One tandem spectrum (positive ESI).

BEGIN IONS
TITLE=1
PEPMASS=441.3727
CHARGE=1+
57.0704 11
69.0703 12 C5H9+
81.0701 18 C6H9+
83.0857 11 C6H11+
95.0856 34 C7H11+
107.0857 14 C8H11+
109.1014 30 C8H13+
119.0853 8 C9H11+
121.1011 15
123.1168 20 C9H15+
135.1169 19 C10H15+
137.1325 10 C10H17+
147.1171 10 C11H15+
203.1797 13
287.2368 100 C20H31O+ (loss of C10H18O)
288.2400 12
423.3675 14
441.3785 68
END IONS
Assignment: C30H48O2, [M+H]+: 11-oxo-alpha-amyrin or an isomer (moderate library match). CC1CCC2(C)CCC3(C)C(=CC(=O)C4C5(C)CCC(O)C(C)(C)C5CCC43C)C2C1C. It comes off at 8.5 min.

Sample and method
Mass spectrometer: Q Exactive
Run details: method: C18 RP-UHPLC Q Exactive positive; run type: blank
Title: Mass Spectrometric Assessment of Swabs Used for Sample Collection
